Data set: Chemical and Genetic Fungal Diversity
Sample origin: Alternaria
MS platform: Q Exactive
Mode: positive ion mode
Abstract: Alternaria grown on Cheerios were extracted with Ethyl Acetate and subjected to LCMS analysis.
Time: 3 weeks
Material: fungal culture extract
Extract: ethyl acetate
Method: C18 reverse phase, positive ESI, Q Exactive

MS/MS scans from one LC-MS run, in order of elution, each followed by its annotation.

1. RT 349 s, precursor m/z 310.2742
60.0447 [19](C2H6NO+) 67.0544 [16](C5H7+) 69.0700 [11](C5H9+) 80.0495 [12](C5H6N+) 81.0699 [100](C6H9+) 86.0601 [58](C4H8NO+) 93.0699 [15](C7H9+) 95.0856 [50](C7H11+) 105.0699 [12](C8H9+) 107.0856 [13](C8H11+) 109.1013 [22](C8H13+) 119.0856 [11](C9H11+ loss of C10H25NO2) 121.1012 [13] 123.1168 [15](C9H15+ loss of C10H21NO2) 131.0856 [12](C10H11+ loss of C9H25NO2) 133.1013 [11](C10H13+ loss of C9H23NO2) 135.1169 [13](C10H15+ loss of C9H21NO2) 145.1013 [13](C11H13+ loss of C8H23NO2) 179.1794 [16](C13H23+ loss of C6H13NO2) 257.2264 [11](C19H29+ loss of 2 H2O + NH3) 274.2530 [14](C19H32N+ loss of 2 H2O) 292.2636 [72](C19H34NO+ loss of H2O)
Best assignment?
The ion is C19H36NO2+. Estimated probability 1.00.

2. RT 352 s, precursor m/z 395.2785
57.0338 [27](C3H5O+) 67.0544 [79](C5H7+) 79.0543 [24](C6H7+) 81.0699 [100](C6H9+) 93.0700 [42](C7H9+) 95.0856 [82](C7H11+) 107.0856 [34](C8H11+) 109.1013 [46](C8H13+) 117.0547 [71](C5H9O3+) 119.0856 [18](C9H11+) 121.1012 [35] 123.1168 [27](C9H15+) 131.0856 [18](C10H11+) 133.1013 [17](C10H13+) 135.1169 [29](C10H15+) 147.1169 [16](C11H15+) 149.1325 [22](C11H17+) 173.1326 [16](C13H17+) 243.2109 [16](C18H27+ loss of C5H12O5) 261.2215 [53](C18H29O+ loss of C5H10O4) 335.2581 [40](C21H35O3+ loss of C2H4O2) 395.2798 [18](precursor)
Identity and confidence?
The ion is C23H39O5+. Class: Glycerolipids. Estimated probability 0.98.

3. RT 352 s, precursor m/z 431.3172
85.0648 [7](C5H9O+) 107.0856 [11](C8H11+) 109.1013 [7](C8H13+) 113.0598 [8](C6H9O2+) 119.0856 [73](C9H11+) 121.1013 [10] 135.0806 [27](C9H11O+) 147.1170 [8](C11H15+) 157.1013 [13](C12H13+) 159.1169 [7](C12H15+) 214.1075 [15] 253.1953 [44](C19H25+ loss of C8H18O4) 254.1986 [6] 271.2059 [100](C19H27O+ loss of C8H16O3) 272.2092 [13] 355.2628 [10](C24H35O2+ loss of C3H8O2) 390.0712 [16] 391.0578 [7] 412.2858 [10] 413.3051 [41](C27H41O3+ loss of H2O) 414.3083 [8] 431.3150 [21](precursor)
What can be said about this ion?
Ion C27H43O4+, likely [M+H]+ of C27H42O4; structure open. Class: Steroids and steroid derivatives. Estimated probability 0.95.

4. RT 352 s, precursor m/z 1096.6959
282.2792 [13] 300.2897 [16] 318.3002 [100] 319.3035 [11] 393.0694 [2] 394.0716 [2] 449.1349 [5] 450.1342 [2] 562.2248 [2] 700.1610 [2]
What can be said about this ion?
No confident match or formula.

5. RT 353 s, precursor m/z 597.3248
203.0528 [2] 259.0793 [1] 537.3038 [58](C27H46NaO9+ loss of C2H4O2) 538.3073 [10] 597.3246 [100](precursor)
Which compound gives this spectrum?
Ion C29H50NaO11+, likely [M+Na]+ of C29H50O11; structure open. Estimated probability 0.99.

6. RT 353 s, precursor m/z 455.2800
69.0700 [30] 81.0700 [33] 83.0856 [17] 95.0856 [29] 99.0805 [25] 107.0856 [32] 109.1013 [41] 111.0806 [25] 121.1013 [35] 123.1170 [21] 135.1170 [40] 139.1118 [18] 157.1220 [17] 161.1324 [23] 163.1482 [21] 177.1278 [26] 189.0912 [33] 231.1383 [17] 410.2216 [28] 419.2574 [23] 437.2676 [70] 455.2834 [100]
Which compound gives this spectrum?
No annotation.

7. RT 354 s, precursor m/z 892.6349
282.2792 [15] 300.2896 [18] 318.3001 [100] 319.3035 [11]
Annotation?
Unknown.

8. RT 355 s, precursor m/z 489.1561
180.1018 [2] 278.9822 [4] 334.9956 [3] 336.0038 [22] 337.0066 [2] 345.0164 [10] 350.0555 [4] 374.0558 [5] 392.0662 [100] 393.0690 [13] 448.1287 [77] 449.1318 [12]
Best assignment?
No confident match or formula.

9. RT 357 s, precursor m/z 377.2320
81.0699 [40](C6H9+) 95.0492 [93](C6H7O+) 95.0855 [38](C7H11+) 105.0699 [24](C8H9+) 107.0855 [39](C8H11+) 109.1012 [47](C8H13+) 119.0856 [31](C9H11+) 123.0441 [100](C7H7O2+) 133.1012 [23](C10H13+) 145.1012 [39](C11H13+) 147.1168 [42](C11H15+) 155.0704 [42](C8H11O3+) 159.1171 [28](C12H15+) 187.1482 [31](C14H19+ loss of C8H14O5) 205.1588 [25](C14H21O+ loss of C8H12O4) 223.1691 [30](C14H23O2+ loss of C8H10O3) 252.1871 [32](C19H24+•) 309.1850 [26](C21H25O2+ loss of CH8O3) 327.1951 [29](C21H27O3+ loss of CH6O2) 336.0041 [41] 359.2210 [46](C22H31O4+ loss of H2O) 377.2315 [96](precursor)
Which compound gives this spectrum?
The ion is C22H33O5+. Estimated probability 1.00.

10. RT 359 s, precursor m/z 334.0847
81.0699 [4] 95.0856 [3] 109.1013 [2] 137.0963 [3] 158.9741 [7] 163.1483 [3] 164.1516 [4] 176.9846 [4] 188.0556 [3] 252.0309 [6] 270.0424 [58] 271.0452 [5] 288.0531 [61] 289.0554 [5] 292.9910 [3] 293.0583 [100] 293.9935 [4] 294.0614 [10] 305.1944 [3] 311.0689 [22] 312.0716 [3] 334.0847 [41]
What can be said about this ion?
Unknown.

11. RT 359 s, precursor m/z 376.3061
62.0603 [6](C2H8NO+) 69.0700 [6](C5H9+) 72.0445 [34](C3H6NO+) 74.0601 [8](C3H8NO+) 76.0394 [10](C2H6NO2+) 81.0700 [7](C6H9+) 88.0394 [14](C3H6NO2+) 95.0492 [5](C6H7O+) 95.0856 [7](C7H11+) 105.0336 [8](C7H5O+) 109.1013 [8](C8H13+) 118.0499 [100](C4H8NO3+) 123.0442 [6](C7H7O2+) 149.0598 [94](C9H9O2+) 150.0632 [6] 282.2794 [8](C18H36NO+ loss of C2H6O4) 310.2742 [7](C19H36NO2+ loss of CH6O3) 312.2899 [7](C19H38NO2+ loss of CH2O2 + H2O) 322.2742 [5](C20H36NO2+ loss of 3 H2O) 340.2847 [12](C20H38NO3+ loss of 2 H2O) 358.2952 [18](C20H40NO4+ loss of H2O) 376.3056 [59](precursor)
What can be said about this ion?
The ion is C20H42NO5+. Estimated probability 0.97.

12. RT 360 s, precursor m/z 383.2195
81.0699 [2](C6H9+) 98.0237 [1] 177.0523 [27](C8H10NaO3+) 178.0559 [1] 199.1484 [1] 227.1424 [1] 229.1565 [3](C14H22NaO+ loss of C8H10O3) 239.1793 [2](C18H23+ loss of C4H9NaO4) 240.1855 [1] 243.1724 [2](C15H24NaO+ loss of C7H8O3) 270.1490 [1] 281.1899 [1] 288.1594 [1] 296.1649 [1] 302.1750 [1] 314.1750 [2] 315.1792 [1] 323.1979 [1] 338.2112 [1] 340.1902 [1] 365.2076 [2] 383.2188 [100](precursor)
Which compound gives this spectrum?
Ion C22H32NaO4+, likely [M+Na]+ of C22H32O4; structure open. Estimated probability 0.95.

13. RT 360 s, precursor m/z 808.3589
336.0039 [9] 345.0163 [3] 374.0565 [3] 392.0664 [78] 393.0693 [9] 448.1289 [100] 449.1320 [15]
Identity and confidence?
Unknown.

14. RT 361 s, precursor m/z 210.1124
112.0394 [16](C5H6NO2+ loss of C6H10O) 150.0550 [4](C8H8NO2+ loss of C3H8O) 151.0392 [2] 154.0500 [100](C7H8NO3+ loss of C4H8) 155.0535 [4] 164.0706 [2] 168.0655 [13](C8H10NO3+ loss of C3H6) 168.1020 [4] 170.0816 [2] 170.0968 [2] 182.0814 [6](C9H12NO3+ loss of C2H4) 210.1134 [7](precursor)
Identity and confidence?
Ion C11H16NO3+, likely [M+H]+ of C11H15NO3; structure open. Estimated probability 0.88.

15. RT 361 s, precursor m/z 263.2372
67.0544 [43](C5H7+ loss of C13H24O) 69.0700 [11](C5H9+ loss of C13H22O) 81.0699 [71](C6H9+ loss of C12H22O) 83.0855 [15](C6H11+ loss of C12H20O) 93.0699 [14](C7H9+ loss of C11H22O) 95.0855 [72](C7H11+ loss of C11H20O) 107.0856 [13](C8H11+ loss of C10H20O) 109.1012 [50](C8H13+ loss of C10H18O) 121.1012 [20] 123.1168 [28](C9H15+ loss of C9H16O) 133.1012 [16](C10H13+ loss of C8H18O) 135.1169 [13](C10H15+ loss of C8H16O) 137.1326 [12](C10H17+ loss of C8H14O) 147.1169 [12](C11H15+ loss of C7H16O) 149.1325 [12](C11H17+ loss of C7H14O) 151.1482 [12](C11H19+ loss of C7H12O) 161.1325 [14](C12H17+ loss of C6H14O) 163.1481 [11](C12H19+ loss of C6H12O) 165.1638 [14](C12H21+ loss of C6H10O) 175.1482 [11](C13H19+ loss of C5H12O) 245.2264 [47](C18H29+ loss of H2O) 263.2370 [100](precursor)
Identity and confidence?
The ion is C18H31O+. Class: Fatty Acyls. Estimated probability 1.00.

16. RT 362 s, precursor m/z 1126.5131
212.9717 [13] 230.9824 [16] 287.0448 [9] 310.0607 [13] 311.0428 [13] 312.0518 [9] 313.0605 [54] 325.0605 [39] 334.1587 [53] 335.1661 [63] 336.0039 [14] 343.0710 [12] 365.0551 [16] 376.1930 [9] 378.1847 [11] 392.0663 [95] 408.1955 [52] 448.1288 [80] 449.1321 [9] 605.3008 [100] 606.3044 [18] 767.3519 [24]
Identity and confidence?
No confident match or formula.

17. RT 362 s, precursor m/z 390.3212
58.0654 [11](C3H8N+) 71.0856 [4] 74.0601 [5](C3H8NO+) 81.0699 [4](C6H9+) 86.0601 [54](C4H8NO+) 88.0757 [16](C4H10NO+) 90.0550 [11](C3H8NO2+) 95.0856 [4](C7H11+) 102.0550 [13](C4H8NO2+) 104.0707 [7](C4H10NO2+) 123.0441 [4] 132.0656 [100](C5H10NO3+) 149.0234 [15] 282.2793 [5](C18H36NO+ loss of C3H8O4) 296.2948 [4](C19H38NO+ loss of C2H6O4) 308.2947 [5](C20H38NO+ loss of CH6O4) 324.2897 [5](C20H38NO2+ loss of CH6O3) 326.3054 [13](C20H40NO2+ loss of CH2O2 + H2O) 344.3159 [10](C20H42NO3+ loss of CH2O2) 354.3002 [9](C21H40NO3+ loss of 2 H2O) 372.3108 [22](C21H42NO4+ loss of H2O) 390.3215 [87](precursor)
What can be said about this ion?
Ion C21H44NO5+, likely [M+H]+ of C21H43NO5; structure open. Estimated probability 0.97.
Ranked candidates for C21H43NO5 [M+H]+: CCCCCCCCCCCCCCC(O)C(O)C(CO)NC(C)C(=O)O (in silico), p=0.18; none of these, p=0.82

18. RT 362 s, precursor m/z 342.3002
60.0447 [100](C2H6NO+) 67.0544 [7](C5H7+) 69.0700 [6](C5H9+) 81.0699 [10](C6H9+) 83.0855 [5](C6H11+) 88.0757 [100](C4H10NO+) 95.0492 [6](C6H7O+) 95.0856 [11](C7H11+) 107.0855 [4] 109.1012 [9](C8H13+) 119.0855 [4] 123.0441 [5](C7H7O2+) 147.1169 [4] 155.0701 [4] 189.1638 [6] 262.2530 [4] 280.2635 [32](C18H34NO+ loss of C2H6O2) 281.2672 [4] 298.2740 [35](C18H36NO2+ loss of C2H4O) 299.2775 [4] 324.2894 [4](C20H38NO2+ loss of H2O) 342.3002 [59](precursor)
Identity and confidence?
Best ion formula, uncertain: C20H40NO3+. Estimated probability 0.81.

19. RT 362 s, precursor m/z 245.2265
67.0544 [6](C5H7+ loss of C13H22) 69.0700 [4](C5H9+ loss of C13H20) 79.0542 [4](C6H7+ loss of C12H22) 81.0699 [11](C6H9+ loss of C12H20) 91.0542 [5](C7H7+ loss of C11H22) 93.0699 [8](C7H9+ loss of C11H20) 95.0855 [12](C7H11+ loss of C11H18) 105.0699 [5](C8H9+ loss of C10H20) 107.0856 [8](C8H11+ loss of C10H18) 109.1012 [6](C8H13+ loss of C10H16) 119.0856 [9](C9H11+ loss of C9H18) 121.1012 [16] 123.1169 [5](C9H15+ loss of C9H14) 133.1012 [16](C10H13+ loss of C8H16) 135.1169 [8](C10H15+ loss of C8H14) 147.1169 [14](C11H15+ loss of C7H14) 149.1325 [9](C11H17+ loss of C7H12) 161.1325 [22](C12H17+ loss of C6H12) 163.1481 [13](C12H19+ loss of C6H10) 175.1482 [14](C13H19+ loss of C5H10) 189.1639 [6](C14H21+ loss of C4H8) 245.2264 [100](precursor)
Annotation?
The ion is C18H29+. Estimated probability 1.00.

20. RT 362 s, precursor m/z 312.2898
55.0546 [6](C4H7+) 56.0498 [8](C3H6N+) 57.0702 [7](C4H9+) 67.0544 [8](C5H7+) 68.0496 [6](C4H6N+) 69.0700 [18](C5H9+) 79.0543 [8](C6H7+) 81.0700 [16](C6H9+) 83.0856 [11](C6H11+) 86.0601 [73](C4H8NO+) 93.0700 [6](C7H9+) 95.0856 [21](C7H11+) 97.1012 [9](C7H13+) 105.0700 [8](C8H9+) 107.0856 [6](C8H11+) 109.1012 [11](C8H13+) 133.1012 [9](C10H13+ loss of C9H25NO2) 147.1168 [7](C11H15+ loss of C8H23NO2) 264.2688 [11](C18H34N+ loss of CH4O2) 276.2685 [9](C19H34N+ loss of 2 H2O) 294.2791 [100](C19H36NO+ loss of H2O) 295.2827 [12]
What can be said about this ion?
The ion is C19H38NO2+. Estimated probability 1.00.
